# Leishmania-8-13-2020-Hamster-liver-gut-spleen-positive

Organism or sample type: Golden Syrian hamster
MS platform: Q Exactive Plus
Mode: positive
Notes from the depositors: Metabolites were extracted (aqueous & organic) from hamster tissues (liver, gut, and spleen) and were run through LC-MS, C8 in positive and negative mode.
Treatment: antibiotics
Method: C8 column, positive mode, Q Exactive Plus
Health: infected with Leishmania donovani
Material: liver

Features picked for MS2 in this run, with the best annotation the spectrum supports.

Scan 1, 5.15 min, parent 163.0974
[122.0714,100] [C6H8N3+ (loss of C2H3N)]; [54.0346,89] [C3H4N+ (loss of C5H7N3)]; [82.0530,87]; [163.0977,74] [C8H11N4+ precursor]; [81.0452,69] [C4H5N2+ (loss of C4H6N2)]; [123.0792,50] [C6H9N3+•]; [136.0869,26] [C7H10N3+ (loss of HCN)]; [140.0817,21]; [95.0608,12] [C5H7N2+ (loss of C3H4N2)]; [105.0338,3]; [68.0501,2]; [120.0558,2]
What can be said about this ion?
Composition C8H11N4+; not identified further. Estimated probability 1.00.

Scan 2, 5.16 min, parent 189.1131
[107.0607,100] [C6H7N2+ (loss of C4H6N2)]; [148.0868,93] [C8H10N3+ (loss of C2H3N)]; [189.1135,53] [C10H13N4+ precursor]; [66.0344,36] [C4H4N+ (loss of C6H9N3)]; [108.0684,10] [C6H8N2+•]; [149.0942,5]; [119.0856,4]; [133.1014,4]; [81.0454,3]; [131.0856,3]; [172.0866,3]; [80.0499,3]; [68.0503,3]; [120.9650,3]; [72.0816,2]; [95.0860,2]; [157.9292,2]; [147.1172,2]
Which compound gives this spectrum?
Composition C10H13N4+; not identified further. Estimated probability 1.00.

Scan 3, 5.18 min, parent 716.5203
[575.5027,100] [C37H67O4+ (loss of C2H8NO4P)]; [81.0704,35] [C6H9+]; [67.0548,28] [C5H7+]; [95.0860,25] [C7H11+]; [57.0706,22] [C4H9+]; [71.0861,12] [C5H11+]; [109.1013,11] [C8H13+]; [55.0550,10] [C4H7+]; [69.0705,10] [C5H9+]; [83.0861,9] [C6H11+]; [93.0703,8] [C7H9+]; [79.0548,8] [C6H7+]; [85.1016,5] [C6H13+]; [184.0739,5]; [306.2788,5] [C20H36NO+]; [63.9452,4]; [107.0860,3]; [97.1013,3]
Annotation?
Level 3: PE 34:2 | C39H74NO8P | [M+H]+.

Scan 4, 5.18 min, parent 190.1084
[67.0297,100] [C3H3N2+ (loss of C6H9N3)]; [149.0817,77] [C7H9N4+ (loss of C2H3N)]; [190.1080,34] [C9H12N5+ precursor]; [80.0501,30] [C5H6N+ (loss of C4H6N4)]; [108.0558,12] [C5H6N3+ (loss of C4H6N2)]; [124.0872,11] [C6H10N3+ (loss of C3H2N2)]; [148.0869,10] [C8H10N3+ (loss of CH2N2)]; [122.0715,10] [C6H8N3+ (loss of C3H4N2)]; [110.0714,8] [C5H8N3+ (loss of C4H4N2)]; [150.0899,7]; [173.0827,7] [C9H9N4+ (loss of NH3)]; [107.0607,7] [C6H7N2+ (loss of C3H5N3)]; [81.0452,6] [C4H5N2+ (loss of C5H7N3)]; [121.9662,6]; [147.0667,6] [C7H7N4+ (loss of C2H5N)]; [95.0604,5] [C5H7N2+ (loss of C4H5N3)]; [108.0632,5]; [163.0982,4] [C8H11N4+ (loss of HCN)]
Which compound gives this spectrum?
Composition C9H12N5+; not identified further. Estimated probability 0.99.

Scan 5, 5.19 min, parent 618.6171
[264.2682,100] [C18H34N+]; [82.0656,17] [C5H8N+]; [282.2787,11] [C18H36NO+]; [618.6188,10] [C41H80NO2+ precursor]; [252.2681,8] [C17H34N+]; [67.0548,5] [C5H7+]; [56.0503,4] [C3H6N+]; [96.0812,4] [C6H10N+]; [81.0705,4]; [79.0546,4]; [600.6060,3]; [93.0702,3]; [95.0858,3]; [57.0706,2]; [55.0548,2]
Identity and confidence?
Level 3: Cer 18:1;O2/23:0 | C41H81NO3 | [M+H-H2O]+. Double-bond positions are not determined.

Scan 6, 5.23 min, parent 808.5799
[86.0969,100] [C5H12N+]; [146.9817,83] [C2H5NaO4P+]; [184.0733,75]; [808.5814,38] [C44H84NNaO8P+ precursor]; [625.5154,38]; [749.5076,36] [C41H75NaO8P+ (loss of C3H9N)]; [81.0704,25] [C6H9+]; [67.0548,22] [C5H7+]; [95.0859,19] [C7H11+]; [125.0000,18]; [71.0736,15]; [57.0706,13] [C4H9+]; [71.0861,10] [C5H11+]; [109.1014,8] [C8H13+]; [69.0705,8] [C5H9+]; [79.0549,6] [C6H7+]; [93.0703,6] [C7H9+]; [85.1016,6] [C6H13+]
Annotation?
Best ion formula, uncertain: C44H84NNaO8P+. Estimated probability 0.52.

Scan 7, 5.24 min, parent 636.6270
[264.2682,100] [C18H34N+]; [82.0656,19] [C5H8N+]; [618.6168,14]; [282.2787,10] [C18H36NO+]; [252.2683,8] [C17H34N+]; [67.0548,4] [C5H7+]; [96.0812,4] [C6H10N+]; [81.0704,4] [C6H9+]; [600.6077,4]; [56.0502,4]; [79.0547,4]; [93.0703,3]; [95.0861,3]; [57.0706,3]; [250.2529,2]
What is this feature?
Level 3: Cer 18:1;O2/23:0 | C41H81NO3 | [M+H]+.

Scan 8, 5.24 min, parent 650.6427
[264.2682,100] [C18H34N+]; [632.6328,22] [C42H82NO2+ (loss of H2O)]; [82.0657,20] [C5H8N+]; [282.2780,10]; [252.2679,7]; [184.0734,7]; [67.0550,7] [C5H7+]; [81.0705,6] [C6H9+]; [95.0861,5] [C7H11+]; [93.0703,5] [C7H9+]; [69.0705,5] [C5H9+]; [55.0550,5] [C4H7+]; [96.0811,5] [C6H10N+]; [79.0547,5] [C6H7+]; [56.0502,4] [C3H6N+]; [60.0450,4] [C2H6NO+]; [57.0705,4]; [265.2723,4]
Which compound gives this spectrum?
Lipid: Cer 18:1;O2/24:0 (C42H83NO3, [M+H]+).

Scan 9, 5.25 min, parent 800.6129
[184.0734,100] [C5H15NO4P+]; [86.0969,28] [C5H12N+]; [124.9999,19] [C2H6O4P+]; [60.0814,6] [C3H10N+]; [98.9846,3]; [800.6092,3] [C45H87NO8P+ precursor]; [71.0734,2]; [104.1074,2]
What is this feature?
Composition C45H87NO8P+; not identified further. Likely class: Glycerophospholipids. Estimated probability 1.00.

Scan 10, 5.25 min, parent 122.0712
[122.0715,100] [C6H8N3+ precursor]; [81.0453,25] [C4H5N2+ (loss of C2H3N)]; [95.0608,11] [C5H7N2+ (loss of HCN)]; [54.0346,8] [C3H4N+ (loss of C3H4N2)]; [82.0530,6]; [68.0501,4] [C4H6N+ (loss of C2H2N2)]; [94.0655,1]; [105.0451,1] [C6H5N2+ (loss of NH3)]; [70.0657,1]; [82.0486,1]; [93.0450,1]; [105.0702,1]; [96.0447,1]; [67.0298,1]
Best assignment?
Composition C6H8N3+; not identified further. Estimated probability 1.00.

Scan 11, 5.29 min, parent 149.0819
[67.0297,100] [C3H3N2+ (loss of C4H6N2)]; [149.0825,30] [C7H9N4+ precursor]; [108.0687,21] [C6H8N2+•]; [105.0339,13]; [122.0714,9] [C6H8N3+ (loss of HCN)]; [107.0608,7] [C6H7N2+ (loss of CH2N2)]; [68.0502,4]; [108.0561,4]; [81.0452,3]; [109.0765,2]; [140.0820,2]
What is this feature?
Composition C7H9N4+; not identified further. Estimated probability 1.00.

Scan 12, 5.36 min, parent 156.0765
[98.0479,100]; [139.0741,74] [C6H9N3O+•]; [110.0716,71] [C5H8N3+ (loss of CH2O2)]; [69.0454,48] [C3H5N2+ (loss of C3H5NO2)]; [81.0452,37] [C4H5N2+ (loss of C2H5NO2)]; [156.0774,33] [C6H10N3O2+ precursor]; [58.0658,18] [C3H8N+ (loss of C3H2N2O2)]; [114.0665,15] [C4H8N3O+ (loss of C2H2O)]; [115.0506,11] [C4H7N2O2+ (loss of C2H3N)]; [72.0815,9] [C4H10N+ (loss of C2N2O2)]; [84.0813,9] [C5H10N+ (loss of CN2O2)]; [85.0401,8] [C3H5N2O+ (loss of C3H5NO)]; [70.0657,7] [C4H8N+ (loss of C2H2N2O2)]; [110.0967,7]; [84.0561,7] [C3H6N3+ (loss of C3H4O2)]; [100.0398,6] [C4H6NO2+ (loss of C2H4N2)]; [56.0503,6] [C3H6N+ (loss of C3H4N2O2)]; [68.0500,6] [C4H6N+ (loss of C2H4N2O2)]
What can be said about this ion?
C6H10N3O2+; most likely C6H9N3O2 as [M+H]+. No structure assigned. Estimated probability 0.71.
Structure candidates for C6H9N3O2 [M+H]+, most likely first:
histidine, NC(Cc1c[nH]cn1)C(=O)O: 0.35
other: 0.65

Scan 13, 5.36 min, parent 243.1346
[161.0820,100] [C8H9N4+ (loss of C4H6N2)]; [202.1087,67] [C10H12N5+ (loss of C2H3N)]; [220.1192,57]; [243.1359,19] [C12H15N6+ precursor]; [179.0923,18]; [120.0558,16] [C6H6N3+ (loss of C6H9N3)]; [134.0713,9] [C7H8N3+ (loss of C5H7N3)]; [95.0860,6] [C7H11+ (loss of C5H4N6)]; [121.0638,5]; [93.0449,5] [C5H5N2+ (loss of C7H10N4)]; [59.0477,5]; [127.0502,5]; [161.1326,4]; [82.1054,4]; [109.1015,4]
Identity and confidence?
Composition C12H15N6+; not identified further. This ion alone may not settle the call. Estimated probability 0.98.

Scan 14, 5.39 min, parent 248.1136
[161.0822,100] [C8H9N4+ (loss of C3H5NO2)]; [137.0822,90] [C6H9N4+ (loss of C5H5NO2)]; [179.0925,82] [C8H11N4O+ (loss of C3H3NO)]; [220.1183,37]; [95.0607,29] [C5H7N2+ (loss of C6H7N3O2)]; [207.0873,19] [C9H11N4O2+ (loss of C2H3N)]; [124.0871,19] [C6H10N3+ (loss of C5H4N2O2)]; [165.0772,12] [C7H9N4O+ (loss of C4H5NO)]; [202.1088,12] [C10H12N5+ (loss of CH2O2)]; [134.0720,9] [C7H8N3+ (loss of C4H6N2O2)]; [120.0562,8] [C6H6N3+ (loss of C5H8N2O2)]; [125.0905,8]; [173.9838,6]
Best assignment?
Best ion formula, uncertain: C11H14N5O2+. Estimated probability 0.61.

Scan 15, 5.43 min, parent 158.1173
[112.1123,100] [C7H14N+ (loss of CH2O2)]; [86.0969,55] [C5H12N+ (loss of C3H4O2)]; [56.0502,30] [C3H6N+ (loss of C5H10O2)]; [158.1177,26] [C8H16NO2+ precursor]; [69.0705,19] [C5H9+ (loss of C3H7NO2)]; [112.0760,19] [C6H10NO+ (loss of C2H6O)]; [102.0553,18] [C4H8NO2+ (loss of C4H8)]; [87.0557,17]; [102.0918,16] [C5H12NO+ (loss of C3H4O)]; [70.0658,15] [C4H8N+ (loss of C4H8O2)]; [114.0918,10] [C6H12NO+ (loss of C2H4O)]; [84.0813,7] [C5H10N+ (loss of C3H6O2)]; [57.0706,7] [C4H9+ (loss of C4H7NO2)]; [84.0450,7] [C4H6NO+ (loss of C4H10O)]; [130.1227,7] [C7H16NO+ (loss of CO)]; [72.0812,5] [C4H10N+ (loss of C4H6O2)]; [59.0610,4]; [116.0708,3]
Annotation?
C8H16NO2+; most likely C8H15NO2 as [M+H]+. No structure assigned. Estimated probability 0.87.
Structure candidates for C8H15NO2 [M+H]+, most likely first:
2-(ethenylamino)-4-methylpentanoic acid, C=CNC(CC(C)C)C(=O)O: 0.13
2-methyl-4-(2-methylpropyl)-1,3-oxazolidin-5-one, CC(C)CC1NC(C)OC1=O: 0.04
other: 0.83

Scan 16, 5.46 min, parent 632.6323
[264.2682,100] [C18H34N+]; [82.0656,16] [C5H8N+]; [632.6327,11] [C42H82NO2+ precursor]; [282.2786,11] [C18H36NO+]; [252.2684,7] [C17H34N+]; [67.0548,4] [C5H7+]; [81.0704,4] [C6H9+]; [95.0859,4]; [614.6231,3]; [96.0811,3]; [79.0546,3]; [56.0503,3]; [93.0702,3]; [57.0706,3]; [69.0705,2]
What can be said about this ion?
Lipid: Cer 18:1;O2/24:0 (C42H83NO3, [M+H-H2O]+).

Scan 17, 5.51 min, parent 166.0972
[124.0870,100] [C6H10N3+ (loss of C2H2O)]; [120.0810,72]; [166.0974,34] [C8H12N3O+ precursor]; [83.0609,11] [C4H7N2+ (loss of C4H5NO)]; [107.0606,8] [C6H7N2+ (loss of C2H5NO)]; [125.0709,6] [C6H9N2O+ (loss of C2H3N)]; [103.0545,5]; [84.0450,4] [C4H6NO+ (loss of C4H6N2)]; [148.0868,3]; [131.0491,3]; [125.0820,2]
What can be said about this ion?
C8H12N3O+; most likely C8H11N3O as [M+H]+. No structure assigned. Estimated probability 0.83.
Structure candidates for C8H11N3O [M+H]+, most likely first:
N-(4,6-dimethylpyrimidin-2-yl)acetamide, CC(=O)Nc1nc(C)cc(C)n1: 0.10
other: 0.90

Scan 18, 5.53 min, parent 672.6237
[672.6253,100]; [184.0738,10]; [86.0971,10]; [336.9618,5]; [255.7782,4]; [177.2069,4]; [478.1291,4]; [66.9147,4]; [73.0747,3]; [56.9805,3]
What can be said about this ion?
Not annotated.

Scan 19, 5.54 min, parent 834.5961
[184.0733,100] [C5H15NO4P+]; [86.0969,48] [C5H12N+]; [124.9999,20] [C2H6O4P+]; [146.9817,20]; [834.5900,13]; [651.5267,12]; [775.5184,11]; [71.0735,7]; [60.0815,6] [C3H10N+]; [81.0704,5] [C6H9+]; [67.0548,4] [C5H7+]; [95.0858,4]; [207.9980,4]; [98.9846,3]; [71.0861,3]; [79.0548,3]; [91.0546,3]; [93.0702,2]
Identity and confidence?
Lipid PC 40:6 (C48H84NO8P, [M+H]+); chains and positions are not fixed. Estimated probability 0.98.

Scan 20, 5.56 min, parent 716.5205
[575.5029,100] [C37H67O4+ (loss of C2H8NO4P)]; [81.0704,26] [C6H9+]; [67.0549,26] [C5H7+]; [95.0859,22] [C7H11+]; [57.0706,17] [C4H9+]; [71.0861,10] [C5H11+]; [109.1014,10] [C8H13+]; [69.0705,9] [C5H9+]; [83.0860,7] [C6H11+]; [55.0550,7] [C4H7+]; [85.1016,7] [C6H13+]; [79.0548,6] [C6H7+]; [93.0703,6] [C7H9+]; [63.9454,5]; [123.1169,4]; [306.2782,4]; [97.1015,4]; [91.0547,3]
Identity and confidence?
Lipid: PE 34:2 (C39H74NO8P, [M+H]+). Sum composition; the individual chains are not resolved.

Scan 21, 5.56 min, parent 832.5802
[86.0968,100] [C5H12N+]; [146.9817,74] [C2H5NaO4P+]; [649.5155,60]; [184.0733,44]; [773.5076,43] [C43H75NaO8P+ (loss of C3H9N)]; [832.5812,39] [C46H84NNaO8P+ precursor]; [91.0546,19] [C7H7+]; [71.0735,19]; [95.0859,15] [C7H11+]; [67.0548,14] [C5H7+]; [81.0704,13] [C6H9+]; [124.9998,12]; [79.0548,10] [C6H7+]; [71.0861,10] [C5H11+]; [105.0701,10] [C8H9+]; [93.0702,8] [C7H9+]; [119.0856,7] [C9H11+]; [85.1016,6] [C6H13+]
Annotation?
Best ion formula, uncertain: C46H84NNaO8P+. Estimated probability 0.57.

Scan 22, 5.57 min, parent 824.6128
[184.0733,100] [C5H15NO4P+]; [86.0969,34] [C5H12N+]; [124.9999,20] [C2H6O4P+]; [60.0815,5] [C3H10N+]; [71.0735,4]; [146.9818,4]; [98.9845,3]; [824.6210,3] [C47H87NO8P+ precursor]; [756.5478,3]
Best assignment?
C47H87NO8P+; most likely C47H86NO8P as [M+H]+. No structure assigned. Estimated probability 0.99.

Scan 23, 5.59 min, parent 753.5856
[694.5131,100] [C38H74NNaO6P+ (loss of C3H9N)]; [86.0969,100] [C5H12N+]; [753.5866,52] [C41H83N2NaO6P+ precursor]; [146.9817,51] [C2H5NaO4P+]; [570.5218,47] [C36H69NNaO2+ (loss of C5H14NO4P)]; [67.0549,22] [C5H7+]; [71.0736,22]; [81.0703,20] [C6H9+]; [362.2759,18]; [69.0705,17] [C5H9+]; [79.0547,16] [C6H7+]; [361.2735,15]; [55.0549,15] [C4H7+]; [93.0702,14] [C7H9+]; [95.0858,13] [C7H11+]; [612.5460,13] [C35H76NNaO3P+ (loss of C6H7NO3)]; [91.0547,12] [C7H7+]; [57.0706,11] [C4H9+]
Identity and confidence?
Composition C41H83N2NaO6P+; not identified further. Estimated probability 0.99.

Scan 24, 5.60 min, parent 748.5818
[184.0732,100] [C5H15NO4P+]; [86.0968,31] [C5H12N+]; [124.9999,20] [C2H6O4P+]; [385.2729,14]; [60.0815,6] [C3H10N+]; [67.0548,5] [C5H7+]; [91.0546,5] [C7H7+]; [79.0547,4] [C6H7+]; [81.0703,4]; [364.2603,4]; [93.0702,4]; [98.9845,3]; [185.0768,3]; [71.0735,3]; [105.0701,3]; [95.0859,3]; [104.1072,3]; [748.5839,2] [C41H83NO8P+ precursor]
Which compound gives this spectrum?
Fragments are those of a phosphatidylcholine. Mass fits PC 33:0, C41H82NO8P, as [M+H]+.

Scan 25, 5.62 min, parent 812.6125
[184.0732,100] [C5H15NO4P+]; [86.0968,28] [C5H12N+]; [124.9999,20] [C2H6O4P+]; [185.0768,5]; [60.0814,5] [C3H10N+]; [71.0735,3]; [98.9845,3]; [812.6151,2] [C46H87NO8P+ precursor]
Which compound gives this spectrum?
Level 3: PC 38:3 | C46H86NO8P | [M+H]+.

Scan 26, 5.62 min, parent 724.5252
[361.2731,100] [C23H37O3+]; [67.0548,38] [C5H7+]; [91.0546,35] [C7H7+]; [81.0704,32] [C6H9+]; [364.2602,31] [C22H36O4+•]; [95.0859,29] [C7H11+]; [93.0702,28] [C7H9+]; [79.0547,27] [C6H7+]; [69.0705,19] [C5H9+]; [105.0702,19] [C8H9+]; [184.0734,19] [C5H15NO4P+]; [119.0857,18] [C9H11+]; [55.0549,15] [C4H7+]; [266.2835,13]; [107.0858,13] [C8H11+]; [121.1012,12] [C9H13+]; [133.1013,11] [C10H13+]; [583.5086,10] [C39H67O3+ (loss of C2H8NO4P)]
Annotation?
Composition C41H75NO7P+; not identified further. Likely class: Glycerophospholipids. Estimated probability 1.00.

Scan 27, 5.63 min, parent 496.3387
[184.0733,100] [C5H15NO4P+]; [104.1073,82] [C5H14NO+]; [86.0969,45] [C5H12N+]; [496.3395,41] [C24H51NO7P+ precursor]; [125.0000,24] [C2H6O4P+]; [60.0815,14] [C3H10N+]; [478.3299,10] [C24H49NO6P+ (loss of H2O)]; [311.2584,7] [C19H35O3+ (loss of C5H16NO4P)]; [71.0736,5]; [95.0859,4] [C7H11+]; [98.9847,4]; [57.0705,4]; [58.0659,4]; [56.0503,3]; [69.0704,3]; [81.0705,3]; [71.0862,2]; [324.3260,2]
Identity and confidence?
lysophosphatidylcholine; LPC 16:0; C24H50NO7P; [M+H]+.

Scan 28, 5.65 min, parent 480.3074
[339.2888,100] [C21H39O3+ (loss of C2H8NO4P)]; [462.2629,17]; [69.0705,15] [C5H9+]; [62.0607,15] [C2H8NO+]; [126.0220,12]; [55.0550,12] [C4H7+]; [95.0859,11] [C7H11+]; [83.0860,11] [C6H11+]; [81.0704,11] [C6H9+]; [337.2516,8] [C17H38O4P+ (loss of C6H9NO3)]; [308.2939,8]; [67.0548,7] [C5H7+]; [97.1016,7] [C7H13+]; [93.0703,7] [C7H9+]; [107.0857,5] [C8H11+]; [121.1013,5] [C9H13+]; [109.1015,5] [C8H13+]; [57.0343,5] [C3H5O+]
Annotation?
Level 3: LPE 18:1 | C23H46NO7P | [M+H]+.

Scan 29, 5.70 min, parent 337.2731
[337.2740,100] [C21H37O3+ precursor]; [81.0704,48] [C6H9+]; [67.0548,47] [C5H7+]; [95.0859,35] [C7H11+]; [69.0705,27] [C5H9+]; [55.0550,19] [C4H7+]; [109.1015,13] [C8H13+]; [57.0343,13] [C3H5O+]; [93.0704,11] [C7H9+]; [83.0861,11] [C6H11+]; [79.0548,10] [C6H7+]; [91.0545,8] [C7H7+]; [97.1015,7] [C7H13+]; [107.0857,6] [C8H11+]; [105.0701,6] [C8H9+]; [119.0860,5] [C9H11+]; [133.1015,5] [C10H13+]; [123.1173,4] [C9H15+]
What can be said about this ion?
Composition C21H37O3+; not identified further. Estimated probability 1.00.
